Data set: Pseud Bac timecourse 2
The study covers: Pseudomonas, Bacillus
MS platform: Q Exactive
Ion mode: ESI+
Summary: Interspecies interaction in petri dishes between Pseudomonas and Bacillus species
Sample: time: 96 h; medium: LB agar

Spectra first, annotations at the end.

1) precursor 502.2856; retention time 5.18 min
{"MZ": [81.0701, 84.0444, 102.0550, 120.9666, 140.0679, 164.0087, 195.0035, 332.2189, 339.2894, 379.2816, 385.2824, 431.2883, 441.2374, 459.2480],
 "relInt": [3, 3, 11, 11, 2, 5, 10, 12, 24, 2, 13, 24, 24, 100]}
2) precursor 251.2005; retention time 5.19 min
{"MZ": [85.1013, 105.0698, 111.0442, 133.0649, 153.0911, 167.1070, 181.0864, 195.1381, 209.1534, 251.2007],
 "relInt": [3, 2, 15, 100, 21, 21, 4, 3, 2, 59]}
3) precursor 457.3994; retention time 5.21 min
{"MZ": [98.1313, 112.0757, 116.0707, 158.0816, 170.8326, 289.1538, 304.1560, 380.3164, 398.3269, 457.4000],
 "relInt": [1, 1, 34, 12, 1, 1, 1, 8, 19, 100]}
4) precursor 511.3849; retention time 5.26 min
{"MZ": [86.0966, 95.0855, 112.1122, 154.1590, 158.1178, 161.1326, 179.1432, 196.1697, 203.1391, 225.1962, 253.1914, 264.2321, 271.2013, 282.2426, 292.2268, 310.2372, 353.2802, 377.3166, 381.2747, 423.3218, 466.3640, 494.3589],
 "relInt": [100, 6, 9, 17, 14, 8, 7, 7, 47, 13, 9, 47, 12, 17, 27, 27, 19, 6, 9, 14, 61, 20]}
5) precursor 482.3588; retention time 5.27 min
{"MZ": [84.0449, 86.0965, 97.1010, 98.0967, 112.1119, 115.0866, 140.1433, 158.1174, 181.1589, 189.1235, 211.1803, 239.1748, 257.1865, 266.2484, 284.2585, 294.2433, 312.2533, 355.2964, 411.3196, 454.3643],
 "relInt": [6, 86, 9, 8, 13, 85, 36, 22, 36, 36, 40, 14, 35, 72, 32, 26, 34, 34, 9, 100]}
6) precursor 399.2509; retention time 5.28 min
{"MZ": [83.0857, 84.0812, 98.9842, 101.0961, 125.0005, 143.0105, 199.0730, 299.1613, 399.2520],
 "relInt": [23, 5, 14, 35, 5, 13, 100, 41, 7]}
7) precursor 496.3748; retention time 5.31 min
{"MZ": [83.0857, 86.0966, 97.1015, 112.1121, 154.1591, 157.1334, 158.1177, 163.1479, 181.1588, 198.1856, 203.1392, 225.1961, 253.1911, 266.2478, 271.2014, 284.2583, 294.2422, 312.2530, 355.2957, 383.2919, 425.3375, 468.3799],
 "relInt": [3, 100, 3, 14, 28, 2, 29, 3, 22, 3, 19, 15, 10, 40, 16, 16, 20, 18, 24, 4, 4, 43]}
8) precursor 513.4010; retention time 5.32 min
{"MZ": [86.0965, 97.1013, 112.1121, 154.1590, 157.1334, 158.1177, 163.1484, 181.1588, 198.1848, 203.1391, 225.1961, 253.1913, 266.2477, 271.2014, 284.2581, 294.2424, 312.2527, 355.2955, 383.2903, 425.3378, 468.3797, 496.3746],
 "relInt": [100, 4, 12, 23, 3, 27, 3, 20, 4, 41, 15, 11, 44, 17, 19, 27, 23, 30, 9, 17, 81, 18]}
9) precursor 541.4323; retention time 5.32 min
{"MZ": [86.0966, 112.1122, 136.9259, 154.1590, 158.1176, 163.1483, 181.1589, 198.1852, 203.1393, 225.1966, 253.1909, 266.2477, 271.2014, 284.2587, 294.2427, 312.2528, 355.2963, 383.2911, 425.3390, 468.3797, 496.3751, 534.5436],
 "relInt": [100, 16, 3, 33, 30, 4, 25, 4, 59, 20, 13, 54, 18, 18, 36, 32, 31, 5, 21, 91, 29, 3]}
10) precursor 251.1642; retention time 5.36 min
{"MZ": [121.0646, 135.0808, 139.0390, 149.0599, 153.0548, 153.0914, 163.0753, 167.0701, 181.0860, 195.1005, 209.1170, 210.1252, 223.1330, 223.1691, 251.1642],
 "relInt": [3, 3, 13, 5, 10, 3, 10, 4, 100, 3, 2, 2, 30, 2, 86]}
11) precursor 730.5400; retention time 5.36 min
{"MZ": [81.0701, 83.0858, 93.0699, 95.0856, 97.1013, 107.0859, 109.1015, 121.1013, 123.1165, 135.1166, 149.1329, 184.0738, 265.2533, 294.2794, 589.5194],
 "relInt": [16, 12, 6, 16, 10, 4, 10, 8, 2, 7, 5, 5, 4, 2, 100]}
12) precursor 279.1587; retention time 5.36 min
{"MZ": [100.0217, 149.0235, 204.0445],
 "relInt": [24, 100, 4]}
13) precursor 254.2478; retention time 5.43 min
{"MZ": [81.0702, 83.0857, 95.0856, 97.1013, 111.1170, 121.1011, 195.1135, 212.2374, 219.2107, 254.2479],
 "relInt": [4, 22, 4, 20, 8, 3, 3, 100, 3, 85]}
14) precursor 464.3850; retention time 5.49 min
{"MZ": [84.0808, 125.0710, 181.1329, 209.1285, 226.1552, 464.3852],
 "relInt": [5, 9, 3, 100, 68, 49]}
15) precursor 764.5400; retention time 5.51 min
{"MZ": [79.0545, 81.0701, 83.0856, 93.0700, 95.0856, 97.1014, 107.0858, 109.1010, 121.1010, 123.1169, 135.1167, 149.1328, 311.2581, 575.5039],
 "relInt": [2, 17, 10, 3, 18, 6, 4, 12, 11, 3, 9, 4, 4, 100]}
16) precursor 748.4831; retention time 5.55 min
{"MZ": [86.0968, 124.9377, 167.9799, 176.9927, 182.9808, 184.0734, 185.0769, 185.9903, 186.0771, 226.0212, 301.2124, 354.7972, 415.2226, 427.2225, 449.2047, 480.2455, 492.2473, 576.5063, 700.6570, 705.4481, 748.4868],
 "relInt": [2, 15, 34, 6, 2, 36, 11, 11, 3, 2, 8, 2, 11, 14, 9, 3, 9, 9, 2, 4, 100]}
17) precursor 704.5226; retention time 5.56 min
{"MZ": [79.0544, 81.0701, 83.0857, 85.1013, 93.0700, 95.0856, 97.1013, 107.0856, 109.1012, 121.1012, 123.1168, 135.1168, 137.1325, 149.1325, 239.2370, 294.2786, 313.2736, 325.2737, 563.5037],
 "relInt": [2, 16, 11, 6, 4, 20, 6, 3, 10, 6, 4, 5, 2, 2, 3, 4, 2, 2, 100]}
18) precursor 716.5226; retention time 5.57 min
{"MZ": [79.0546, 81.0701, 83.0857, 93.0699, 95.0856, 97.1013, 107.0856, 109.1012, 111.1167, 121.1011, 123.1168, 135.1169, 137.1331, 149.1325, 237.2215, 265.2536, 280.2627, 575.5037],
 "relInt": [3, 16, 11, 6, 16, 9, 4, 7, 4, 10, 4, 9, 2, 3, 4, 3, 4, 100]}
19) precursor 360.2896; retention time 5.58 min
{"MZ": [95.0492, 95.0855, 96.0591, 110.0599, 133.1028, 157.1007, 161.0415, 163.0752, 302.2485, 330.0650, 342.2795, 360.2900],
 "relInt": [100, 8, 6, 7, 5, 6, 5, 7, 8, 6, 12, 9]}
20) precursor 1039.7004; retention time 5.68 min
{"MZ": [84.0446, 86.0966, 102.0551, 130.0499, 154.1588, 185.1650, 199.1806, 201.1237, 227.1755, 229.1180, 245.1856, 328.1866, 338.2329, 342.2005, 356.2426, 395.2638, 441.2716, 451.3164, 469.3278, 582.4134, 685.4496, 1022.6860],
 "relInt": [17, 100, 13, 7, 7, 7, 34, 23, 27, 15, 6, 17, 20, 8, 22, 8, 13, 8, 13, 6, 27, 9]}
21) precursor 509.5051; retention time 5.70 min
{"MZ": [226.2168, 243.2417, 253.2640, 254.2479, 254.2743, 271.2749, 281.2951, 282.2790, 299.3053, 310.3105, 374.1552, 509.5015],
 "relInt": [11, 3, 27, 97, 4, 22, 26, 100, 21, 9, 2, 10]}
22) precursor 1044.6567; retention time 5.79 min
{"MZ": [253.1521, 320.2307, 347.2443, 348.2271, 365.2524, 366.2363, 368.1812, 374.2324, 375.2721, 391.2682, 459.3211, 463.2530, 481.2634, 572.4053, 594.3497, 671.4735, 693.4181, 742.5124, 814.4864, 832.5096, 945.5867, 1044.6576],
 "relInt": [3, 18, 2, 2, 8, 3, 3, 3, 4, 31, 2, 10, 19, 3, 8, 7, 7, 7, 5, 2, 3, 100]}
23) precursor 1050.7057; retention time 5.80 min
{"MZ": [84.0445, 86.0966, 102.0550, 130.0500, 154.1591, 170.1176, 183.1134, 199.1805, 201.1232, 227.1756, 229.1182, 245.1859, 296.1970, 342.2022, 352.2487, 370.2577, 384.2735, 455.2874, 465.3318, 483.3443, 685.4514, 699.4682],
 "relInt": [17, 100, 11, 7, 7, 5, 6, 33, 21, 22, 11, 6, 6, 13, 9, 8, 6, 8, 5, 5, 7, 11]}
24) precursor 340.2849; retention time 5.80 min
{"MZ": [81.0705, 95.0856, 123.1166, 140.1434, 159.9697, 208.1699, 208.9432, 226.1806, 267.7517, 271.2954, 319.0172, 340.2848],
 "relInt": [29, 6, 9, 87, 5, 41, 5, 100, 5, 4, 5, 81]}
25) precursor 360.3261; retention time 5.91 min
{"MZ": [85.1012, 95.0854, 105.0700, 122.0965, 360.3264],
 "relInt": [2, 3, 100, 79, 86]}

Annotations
1 (502.2856): No annotation.
2 (251.2005): The ion is C16H27O2+.
Peak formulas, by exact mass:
111.0442 C6H7O2+
133.0649 C9H9O+
153.0911 C9H13O2+
167.1070 C10H15O2+
251.2007 C16H27O2+ precursor
3 (457.3994): The ion is C26H53N2O4+.
Peak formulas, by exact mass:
112.0757 C6H10NO+
116.0707 C5H10NO2+
158.0816 C7H12NO3+
380.3164 C23H42NO3+
398.3269 C23H44NO4+
457.4000 C26H53N2O4+ precursor
4 (511.3849): The ion is C27H51N4O5+.
Peak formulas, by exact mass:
86.0966 C5H12N+
95.0855 C7H11+
112.1122 C7H14N+
154.1590 C10H20N+
158.1178 C8H16NO2+
161.1326 C12H17+
179.1432 C12H19O+
196.1697 C12H22NO+
203.1391 C9H19N2O3+
225.1962 C13H25N2O+
253.1914 C14H25N2O2+
264.2321 C17H30NO+
271.2013 C14H27N2O3+
282.2426 C17H32NO2+
292.2268 C18H30NO2+
310.2372 C18H32NO3+
353.2802 C20H37N2O3+
377.3166 C23H41N2O2+
381.2747 C21H37N2O4+
423.3218 C24H43N2O4+
466.3640 C26H48N3O4+
494.3589 C27H48N3O5+
5 (482.3588): Likely formula C26H47N3O5 ([M+H]+, ion C26H48N3O5+). Class: Peptidomimetics.
Peak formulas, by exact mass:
84.0449 C4H6NO+
86.0965 C5H12N+
97.1010 C7H13+
98.0967 C6H12N+
112.1119 C7H14N+
115.0866 C5H11N2O+
140.1433 C9H18N+
158.1174 C8H16NO2+
181.1589 C12H21O+
189.1235 C8H17N2O3+
211.1803 C12H23N2O+
239.1748 C13H23N2O2+
257.1865 C13H25N2O3+
266.2484 C17H32NO+
284.2585 C17H34NO2+
294.2433 C18H32NO2+
312.2533 C18H34NO3+
355.2964 C20H39N2O3+
454.3643 C25H48N3O4+
6 (399.2509): Level 2: Tri(butoxyethyl)phosphate | C18H39O7P | [M+H]+ | CCCCOCCOP(=O)(OCCOCCCC)OCCOCCCC. (Organic acids and derivatives > Organic phosphoric acids and derivatives).
Peak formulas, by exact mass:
83.0857 C6H11+
98.9842 H4O4P+
101.0961 C6H13O+
125.0005 C2H6O4P+
143.0105 C2H8O5P+
199.0730 C6H16O5P+
299.1613 C12H28O6P+
399.2520 C18H40O7P+ precursor
7 (496.3748): Likely formula C27H49N3O5 ([M+H]+, ion C27H50N3O5+). Class: Peptidomimetics.
Possible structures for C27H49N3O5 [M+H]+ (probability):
CCCCCCCCCC1CC(=O)NC(CC(C)C)C(=O)NC(CC(C)C)C(=O)NC(C)C(=O)O1 (in silico): 14%
CCCCCCCCCC1CC(=O)NC(CC(C)C)C(=O)NC(C)C(=O)NC(CC(C)C)C(=O)O1 (in silico): 3%
something else: 83%
Peak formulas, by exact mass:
86.0966 C5H12N+
112.1121 C7H14N+
154.1591 C10H20N+
158.1177 C8H16NO2+
181.1588 C12H21O+
203.1392 C9H19N2O3+
225.1961 C13H25N2O+
253.1911 C14H25N2O2+
266.2478 C17H32NO+
271.2014 C14H27N2O3+
284.2583 C17H34NO2+
294.2422 C18H32NO2+
312.2530 C18H34NO3+
355.2957 C20H39N2O3+
383.2919 C21H39N2O4+
425.3375 C24H45N2O4+
468.3799 C26H50N3O4+
8 (513.4010): The ion is C27H53N4O5+. Class: Peptidomimetics.
Peak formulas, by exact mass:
86.0965 C5H12N+
112.1121 C7H14N+
154.1590 C10H20N+
158.1177 C8H16NO2+
181.1588 C12H21O+
198.1848 C12H24NO+
203.1391 C9H19N2O3+
225.1961 C13H25N2O+
253.1913 C14H25N2O2+
266.2477 C17H32NO+
271.2014 C14H27N2O3+
284.2581 C17H34NO2+
294.2424 C18H32NO2+
312.2527 C18H34NO3+
355.2955 C20H39N2O3+
383.2903 C21H39N2O4+
425.3378 C24H45N2O4+
468.3797 C26H50N3O4+
496.3746 C27H50N3O5+
9 (541.4323): Likely formula C29H53N3O5 ([M+NH4]+, ion C29H57N4O5+). Class: Peptidomimetics.
Peak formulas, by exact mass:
86.0966 C5H12N+
112.1122 C7H14N+
154.1590 C10H20N+
158.1176 C8H16NO2+
163.1483 C12H19+
181.1589 C12H21O+
198.1852 C12H24NO+
203.1393 C9H19N2O3+
225.1966 C13H25N2O+
253.1909 C14H25N2O2+
266.2477 C17H32NO+
271.2014 C14H27N2O3+
284.2587 C17H34NO2+
294.2427 C18H32NO2+
312.2528 C18H34NO3+
355.2963 C20H39N2O3+
383.2911 C21H39N2O4+
425.3390 C24H45N2O4+
468.3797 C26H50N3O4+
496.3751 C27H50N3O5+
10 (251.1642): The ion is C15H23O3+.
Peak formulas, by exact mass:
139.0390 C7H7O3+
149.0599 C9H9O2+
153.0548 C8H9O3+
163.0753 C10H11O2+
167.0701 C9H11O3+
181.0860 C10H13O3+
223.1330 C13H19O3+
251.1642 C15H23O3+ precursor
11 (730.5400): PE 35:2, C40H76NO8P, [M+H]+; phosphatidylethanolamine by its class-specific fragments.
Peak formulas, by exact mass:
81.0701 C6H9+
83.0858 C6H11+
93.0699 C7H9+
95.0856 C7H11+
97.1013 C7H13+
109.1015 C8H13+
121.1013 C9H13+
135.1166 C10H15+
149.1329 C11H17+
589.5194 C38H69O4+
12 (279.1587): Likely formula C16H22O4 ([M+H]+, ion C16H23O4+). Class: Benzene and substituted derivatives.
Possible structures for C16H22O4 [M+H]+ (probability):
Diisobutyl phthalate, CC(C)COC(=O)c1ccccc1C(=O)OCC(C)C: 26%
Dibutyl phthalate, CCCCOC(=O)c1ccccc1C(=O)OCCCC: 6%
Octyl hydrogen phthalate, CCCCCCCCOC(=O)c1ccccc1C(=O)O: 5%
something else: 63%
Peak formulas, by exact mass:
149.0235 C8H5O3+
13 (254.2478): The ion is C16H32NO+.
Peak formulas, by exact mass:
83.0857 C6H11+
97.1013 C7H13+
111.1170 C8H15+
212.2374 C14H30N+
254.2479 C16H32NO+ precursor
14 (464.3850): The ion is C27H50N3O3+.
Peak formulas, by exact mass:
84.0808 C5H10N+
125.0710 C6H9N2O+
209.1285 C11H17N2O2+
226.1552 C11H20N3O2+
464.3852 C27H50N3O3+ precursor
15 (764.5400): [M+NH4]+ of PG 34:2, C40H75O10P (rule-based lipid annotation).
Peak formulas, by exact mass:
81.0701 C6H9+
83.0856 C6H11+
95.0856 C7H11+
97.1014 C7H13+
109.1010 C8H13+
121.1010 C9H13+
135.1167 C10H15+
575.5039 C37H67O4+
16 (748.4831): Unknown.
17 (704.5226): Fragments are those of a phosphatidylethanolamine. Mass fits PE 33:1, C38H74NO8P, as [M+H]+.
Peak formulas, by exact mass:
81.0701 C6H9+
83.0857 C6H11+
85.1013 C6H13+
93.0700 C7H9+
95.0856 C7H11+
97.1013 C7H13+
109.1012 C8H13+
121.1012 C9H13+
135.1168 C10H15+
294.2786 C19H36NO+
563.5037 C36H67O4+
18 (716.5226): Lipid: PE 34:2 (C39H74NO8P, [M+H]+). Only the total of carbons and double bonds is known.
Peak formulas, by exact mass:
81.0701 C6H9+
83.0857 C6H11+
93.0699 C7H9+
95.0856 C7H11+
97.1013 C7H13+
109.1012 C8H13+
121.1011 C9H13+
123.1168 C9H15+
135.1169 C10H15+
575.5037 C37H67O4+
19 (360.2896): The ion is C23H38NO2+.
Peak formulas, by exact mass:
95.0492 C6H7O+
95.0855 C7H11+
110.0599 C6H8NO+
157.1007 C12H13+
163.0752 C10H11O2+
302.2485 C20H32NO+
342.2795 C23H36NO+
360.2900 C23H38NO2+ precursor
20 (1039.7004): Surfactin B, CC(C)CCCCCCCCC1CC(=O)NC(CCC(=O)O)C(=O)NC(CC(C)C)C(=O)NC(CC(C)C)C(=O)NC(C(C)C)C(=O)NC(CC(=O)O)C(=O)NC(CC(C)C)C(=O)NC(CC(C)C)C(=O)O1 or a close isomer (C52H91N7O13, [M+NH4]+).
Possible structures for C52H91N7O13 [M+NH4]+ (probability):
Surfactin B, CC(C)CCCCCCCCC1CC(=O)NC(CCC(=O)O)C(=O)NC(CC(C)C)C(=O)NC(CC(C)C)C(=O)NC(C(C)C)C(=O)NC(CC(=O)O)C(=O)NC(CC(C)C)C(=O)NC(CC(C)C)C(=O)O1: 17%
Surfactin, CCCCCCCCCCCC1CC(=O)NC(CCC(=O)O)C(=O)NC(CC(C)C)C(=O)NC(CC(C)C)C(=O)NC(C(C)C)C(=O)NC(CC(=O)O)C(=O)NC(CC(C)C)C(=O)NC(CC(C)C)C(=O)O1: 9%
CCC(C)C1NC(=O)C(CC(C)C)NC(=O)C(CC(=O)O)NC(=O)C(C(C)C)NC(=O)C(CC(C)C)NC(=O)C(CC(C)C)NC(=O)C(CCC(=O)O)NC(=O)CC(CCCCCCCCC(C)C)OC1=O: 6%
CCC(C)CCCCCCCC1CC(=O)NC(CCC(=O)O)C(=O)NC(CC(C)C)C(=O)NC(CC(C)C)C(=O)NC(C(C)C)C(=O)NC(CC(=O)O)C(=O)NC(CC(C)C)C(=O)NC(CC(C)C)C(=O)O1: 4%
something else: 64%
Peak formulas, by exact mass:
84.0446 C4H6NO+
86.0966 C5H12N+
102.0551 C4H8NO2+
130.0499 C5H8NO3+
154.1588 C10H20N+
185.1650 C10H21N2O+
199.1806 C11H23N2O+
201.1237 C9H17N2O3+
227.1755 C12H23N2O2+
229.1180 C10H17N2O4+
245.1856 C12H25N2O3+
328.1866 C15H26N3O5+
356.2426 C19H34NO5+
395.2638 C19H39O8+
451.3164 C25H43N2O5+
21 (509.5051): Likely formula C32H64N2O2 ([M+H]+, ion C32H65N2O2+). Class: Fatty Acyls.
Possible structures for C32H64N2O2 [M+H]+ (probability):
N-[2-(tetradecanoylamino)ethyl]hexadecanamide, CCCCCCCCCCCCCCCC(=O)NCCNC(=O)CCCCCCCCCCCCC: 50%
something else: 50%
Peak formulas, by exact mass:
226.2168 C14H28NO+
253.2640 C16H33N2+
254.2479 C16H32NO+
271.2749 C16H35N2O+
281.2951 C18H37N2+
282.2790 C18H36NO+
299.3053 C18H39N2O+
310.3105 C20H40NO+
509.5015 C32H65N2O2+ precursor
22 (1044.6567): Likely formula C52H91N7O13 ([M+Na]+, ion C52H91N7NaO13+). Class: Peptidomimetics.
Possible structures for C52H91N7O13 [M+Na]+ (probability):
CC(C)CCCCCCCCCC1CC(=O)NC(CCC(=O)O)C(=O)NC(CC(C)C)C(=O)NC(CC(C)C)C(=O)NC(C(C)C)C(=O)NC(CC(=O)O)C(=O)NC(CC(C)C)C(=O)NC(C(C)C)C(=O)O1: 30%
CCC(C)CCCCCCCCC1CC(=O)NC(CCC(=O)O)C(=O)NC(CC(C)C)C(=O)NC(CC(C)C)C(=O)NC(C(C)C)C(=O)NC(CC(=O)O)C(=O)NC(CC(C)C)C(=O)NC(C(C)C)C(=O)O1: 11%
something else: 59%
Peak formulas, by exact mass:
253.1521 C11H22N2NaO3+
945.5867 C47H82N6NaO12+
1044.6576 C52H91N7NaO13+ precursor
23 (1050.7057): Likely formula C54H95N7O13 ([M+H]+, ion C54H96N7O13+). Class: Peptidomimetics.
Possible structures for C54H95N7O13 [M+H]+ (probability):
CC(C)CCCCCCCCCC1CC(=O)NC(CCC(=O)O)C(=O)NC(CC(C)C)C(=O)NC(CC(C)C)C(=O)NC(CC(C)C)C(=O)NC(CC(=O)O)C(=O)NC(CC(C)C)C(=O)NC(CC(C)C)C(=O)O1 (in silico): 19%
[Ile4,7]Surfactin, CCCCCCCCCCCCC1CC(=O)NC(CCC(=O)O)C(=O)NC(CC(C)C)C(=O)NC(CC(C)C)C(=O)NC(C(C)CC)C(=O)NC(CC(=O)O)C(=O)NC(CC(C)C)C(=O)NC(C(C)CC)C(=O)O1: 3%
something else: 78%
Peak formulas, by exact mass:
84.0445 C4H6NO+
86.0966 C5H12N+
102.0550 C4H8NO2+
130.0500 C5H8NO3+
154.1591 C10H20N+
170.1176 C9H16NO2+
183.1134 C9H15N2O2+
199.1805 C11H23N2O+
201.1232 C9H17N2O3+
227.1756 C12H23N2O2+
229.1182 C10H17N2O4+
245.1859 C12H25N2O3+
296.1970 C15H26N3O3+
342.2022 C16H28N3O5+
455.2874 C22H39N4O6+
465.3318 C26H45N2O5+
24 (340.2849): The ion is C20H38NO3+.
Peak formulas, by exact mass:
81.0705 C6H9+
95.0856 C7H11+
123.1166 C9H15+
140.1434 C9H18N+
208.1699 C13H22NO+
226.1806 C13H24NO2+
340.2848 C20H38NO3+ precursor
25 (360.3261): Likely formula C24H41NO ([M+H]+, ion C24H42NO+). Class: Fatty Acyls.
Possible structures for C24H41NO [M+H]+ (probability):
C16 0 N-Acyl 2-phenylethylamine, CCCCCCCCCCCCCCCC(=O)NCCc1ccccc1: 30%
something else: 70%
Peak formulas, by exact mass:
105.0700 C8H9+
122.0965 C8H12N+
360.3264 C24H42NO+ precursor
